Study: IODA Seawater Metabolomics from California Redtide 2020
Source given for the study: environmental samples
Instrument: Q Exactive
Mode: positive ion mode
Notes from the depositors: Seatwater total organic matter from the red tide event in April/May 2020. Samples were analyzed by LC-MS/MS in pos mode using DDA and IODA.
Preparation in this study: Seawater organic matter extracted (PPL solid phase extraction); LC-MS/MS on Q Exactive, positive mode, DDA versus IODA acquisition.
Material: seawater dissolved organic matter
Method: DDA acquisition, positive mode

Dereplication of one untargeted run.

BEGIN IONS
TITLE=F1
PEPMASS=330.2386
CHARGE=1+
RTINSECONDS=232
171.1491 999 C9H19N2O+
199.1441 393 C10H19N2O2+
86.0970 137 C5H12N+
185.1648 116 C10H21N2O+
231.1702 95 C11H23N2O3+ loss of C5H9NO
295.1174 43
132.1019 41 C6H14NO2+
END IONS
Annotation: Likely formula C16H31N3O4 ([M+H]+, ion C16H32N3O4+).
Chance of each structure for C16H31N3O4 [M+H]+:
  Val-Val-Ile, CCC(C)C(NC(=O)C(NC(=O)C(N)C(C)C)C(C)C)C(=O)O 25%
  Val-Val-Leu, CC(C)CC(NC(=O)C(NC(=O)C(N)C(C)C)C(C)C)C(=O)O 16%
  none of these 59%

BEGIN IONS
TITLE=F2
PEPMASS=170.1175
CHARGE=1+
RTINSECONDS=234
97.1017 999 C7H13+ loss of C2H3NO2
107.0859 986 C8H11+ loss of CH5NO2
125.0963 976 C8H13O+ loss of CH3NO
170.1175 753 C9H16NO2+ (precursor)
83.0861 550 C6H11+ loss of C3H5NO2
124.1123 520 C8H14N+ loss of CH2O2
135.0805 460 C9H11O+ loss of H2O + NH3
79.0548 457 C6H7+ loss of C3H9NO2
142.1227 322 C8H16NO+ loss of CO
153.0910 212 C9H13O2+ loss of NH3
93.0704 193 C7H9+ loss of C2H7NO2
152.1069 180 C9H14NO+ loss of H2O
81.0705 153 C6H9+ loss of C3H7NO2
152.0164 151
100.1125 145 C6H14N+ loss of C3H2O2
86.0606 122 C4H8NO+ loss of C5H8O
109.1015 109 C8H13+ loss of CH3NO2
110.0685 97
100.0761 70 C5H10NO+ loss of C4H6O
111.0809 62 C7H11O+ loss of C2H5NO
117.0700 55 C9H9+ loss of 2 H2O + NH3
124.0841 52
109.0651 47 C7H9O+ loss of C2H7NO
91.0548 44 C7H7+ loss of C2H9NO2
END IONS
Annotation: Ion formula C9H16NO2+; adduct and structure open.

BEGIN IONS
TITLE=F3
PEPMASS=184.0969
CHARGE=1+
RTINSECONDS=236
124.0759 999 C7H10NO+ loss of C2H4O2
184.0967 585 C9H14NO3+ (precursor)
166.0861 270 C9H12NO2+ loss of H2O
138.0913 241 C8H12NO+ loss of CH2O2
110.0604 58 C6H8NO+ loss of C3H6O2
END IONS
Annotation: Likely formula C9H13NO3 ([M+H]+, ion C9H14NO3+).
Chance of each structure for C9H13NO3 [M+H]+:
  CC1(C)OC(=O)C2C(=O)NCCC21 7%
  O=C(O)CC12CCCN1C(=O)CC2 (in silico) 4%
  none of these 89%

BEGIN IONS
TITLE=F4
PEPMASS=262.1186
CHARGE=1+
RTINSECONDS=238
262.1186 999 C13H16N3O3+ (precursor)
217.0972 363 C12H13N2O2+ loss of CH3NO
220.0716 222 C10H10N3O3+ loss of C3H6
234.1237 155 C12H16N3O2+ loss of CO
202.0610 107 C10H8N3O2+ loss of C3H8O
149.0345 73 C7H5N2O2+
86.0970 61 C5H12N+
173.1074 40 C11H13N2+ loss of C2H3NO3
199.0857 39
216.1138 35 C12H14N3O+ loss of CH2O2
174.0659 19 C9H8N3O+ loss of C4H8O2
148.0507 18 C7H6N3O+
146.0601 15
END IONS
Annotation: Imazapyr, C13H15N3O3, [M+H]+, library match (level 2). SMILES CC(C)C1(C)N=C(c2ncccc2C(=O)O)NC1=O

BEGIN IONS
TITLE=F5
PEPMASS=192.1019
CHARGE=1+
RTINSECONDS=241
192.1018 999 C11H14NO2+ (precursor)
174.0914 625 C11H12NO+ loss of H2O
146.0601 413 C9H8NO+ loss of C2H6O
91.0548 355 C7H7+
131.0857 157
105.0703 108 C8H9+ loss of C3H5NO2
129.0701 103
146.0963 87
132.0808 70 C9H10N+ loss of C2H4O2
174.0555 44
157.0645 27
133.0648 27
150.0910 27
END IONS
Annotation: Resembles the [M+H]+ spectrum of a known compound (O=C(O)CCN1Cc2ccccc2C1=O, m/z 206.0812); the precursor differs by +H2 -O. (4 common, 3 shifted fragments) Likely C11H13NO2, observed as [M+H]+. The link is tentative.

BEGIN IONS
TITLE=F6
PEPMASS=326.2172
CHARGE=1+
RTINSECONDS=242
89.0603 999 C4H9O2+
133.0861 762
195.1228 625 C8H19O5+
326.2182 448 C14H32NO7+ (precursor)
115.0757 169 C6H11O2+
97.0653 148 C6H9O+
177.1123 125 C8H17O4+
291.1235 111
308.1150 94
309.1345 91
87.0446 78 C4H7O2+
273.1130 76
280.1184 63
245.1177 61
308.1517 56
221.1386 52 C10H21O5+
86.0970 52
263.1280 49
262.1118 48
291.0867 44
309.0978 42
END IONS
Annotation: Likely formula C14H28O7 ([M+NH4]+, ion C14H32NO7+).
Chance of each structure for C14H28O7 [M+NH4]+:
  C=COCCOCCOCCOCCOCCOCCO 13%
  21-Crown-7, C1COCCOCCOCCOCCOCCOCCO1 3%
  none of these 84%

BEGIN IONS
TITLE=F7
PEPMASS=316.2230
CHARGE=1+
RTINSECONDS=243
157.1336 999 C8H17N2O+
86.0970 970 C5H12N+
185.1286 301 C9H17N2O2+
132.1021 81 C6H14NO2+
203.1390 60 C9H19N2O3+
263.1279 58
281.1378 51
281.1017 43
299.1119 40
END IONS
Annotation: Likely formula C15H29N3O4 ([M+H]+, ion C15H30N3O4+).
Chance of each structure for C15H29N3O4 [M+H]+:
  Ala-Ile-Ile, CCC(C)C(NC(=O)C(NC(=O)C(C)N)C(C)CC)C(=O)O 8%
  Ala-Ile-Leu, CCC(C)C(NC(=O)C(C)N)C(=O)NC(CC(C)C)C(=O)O 6%
  Ala-Leu-Ile, CCC(C)C(NC(=O)C(CC(C)C)NC(=O)C(C)N)C(=O)O 5%
  Ala-Leu-Leu, CC(C)CC(NC(=O)C(CC(C)C)NC(=O)C(C)N)C(=O)O 3%
  none of these 78%

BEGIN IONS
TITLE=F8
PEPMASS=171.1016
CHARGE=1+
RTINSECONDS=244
83.0861 999 C6H11+ loss of C3H4O3
125.0963 687 C8H13O+ loss of CH2O2
111.0808 671 C7H11O+ loss of C2H4O2
107.0859 483 C8H11+ loss of CH2O2 + H2O
93.0704 234 C7H9+ loss of C2H6O3
153.0910 225 C9H13O2+ loss of H2O
100.1125 160
111.0444 95 C6H7O2+ loss of C3H8O
142.1466 93
88.9532 83
97.0654 64 C6H9O+ loss of C3H6O2
79.0548 55 C6H7+ loss of C3H8O3
171.1032 42 C9H15O3+ (precursor)
END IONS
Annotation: Likely formula C9H14O3 ([M+H]+, ion C9H15O3+). Likely class: Lactones.

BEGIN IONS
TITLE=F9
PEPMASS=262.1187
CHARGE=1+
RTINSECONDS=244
262.1187 999 C13H16N3O3+ (precursor)
217.0972 363 C12H13N2O2+ loss of CH3NO
220.0717 215 C10H10N3O3+ loss of C3H6
234.1237 161 C12H16N3O2+ loss of CO
202.0612 122 C10H8N3O2+ loss of C3H8O
149.0346 70 C7H5N2O2+
86.0970 58 C5H12N+
199.0856 38
173.1076 37 C11H13N2+ loss of C2H3NO3
216.1139 36 C12H14N3O+ loss of CH2O2
209.1174 25
227.1279 21
174.0659 21 C9H8N3O+ loss of C4H8O2
148.0504 16 C7H6N3O+
227.0919 15
END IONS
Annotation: Level 2: Imazapyr | C13H15N3O3 | [M+H]+ | CC(C)C1(C)N=C(c2ncccc2C(=O)O)NC1=O

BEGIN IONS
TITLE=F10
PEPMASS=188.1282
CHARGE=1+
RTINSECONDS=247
83.0861 999 C6H11+
125.0963 881 C8H13O+ loss of CH5NO2
170.1175 711 C9H16NO2+ loss of H2O
111.0808 599 C7H11O+ loss of C2H7NO2
153.0910 437 C9H13O2+ loss of H2O + NH3
107.0859 403 C8H11+ loss of CH7NO3
171.1016 311 C9H15O3+ loss of NH3
97.1016 193 C7H13+ loss of C2H5NO3
135.0805 192 C9H11O+ loss of 2 H2O + NH3
142.1227 145
93.0703 118 C7H9+ loss of C2H9NO3
152.1070 110 C9H14NO+ loss of 2 H2O
124.1122 93
79.0549 85 C6H7+
END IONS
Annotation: Ion formula C9H18NO3+; adduct and structure open.

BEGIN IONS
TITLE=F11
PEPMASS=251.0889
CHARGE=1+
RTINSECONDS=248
251.0893 999 C11H16NaO5+ (precursor)
95.0496 212 C6H7O+
233.1141 119
205.1210 85
145.1011 83
187.1113 70
101.0600 69 C5H9O2+
191.1063 66
105.0700 63 C8H9+
107.0859 59 C8H11+
177.0907 59 C11H13O2+ loss of H3NaO3
119.0859 57 C9H11+
149.0965 54 C10H13O+
163.0756 53 C10H11O2+ loss of CH5NaO3
135.0805 53 C9H11O+
131.0857 53 C10H11+
147.0806 52 C10H11O+
133.1013 52
109.0652 52 C7H9O+
173.0964 51
205.0853 49
81.0706 47 C6H9+
233.1510 47
93.0701 47 C7H9+
159.0805 46 C11H11O+ loss of H5NaO4
125.0601 46 C7H9O2+
121.0649 46 C8H9O+
215.1061 46
END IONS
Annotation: Ion formula C11H16NaO5+; adduct and structure open. Another ion of the same compound would help confirm this.

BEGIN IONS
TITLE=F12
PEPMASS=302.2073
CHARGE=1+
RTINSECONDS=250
143.1179 999 C7H15N2O+
86.0970 861 C5H12N+
171.1127 236 C8H15N2O2+
132.1020 154 C6H14NO2+
267.1226 91
140.1070 84 C8H14NO+
189.1236 67 C8H17N2O3+
249.1119 60
75.0559 55 C2H7N2O+
221.1168 41
END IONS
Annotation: Likely formula C14H27N3O4 ([M+H]+, ion C14H28N3O4+).
Chance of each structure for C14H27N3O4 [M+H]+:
  Gly-Ile-Ile, CCC(C)C(NC(=O)C(NC(=O)CN)C(C)CC)C(=O)O 17%
  Gly-Leu-Ile, CCC(C)C(NC(=O)C(CC(C)C)NC(=O)CN)C(=O)O 5%
  Gly-Ile-Leu, CCC(C)C(NC(=O)CN)C(=O)NC(CC(C)C)C(=O)O 4%
  none of these 74%
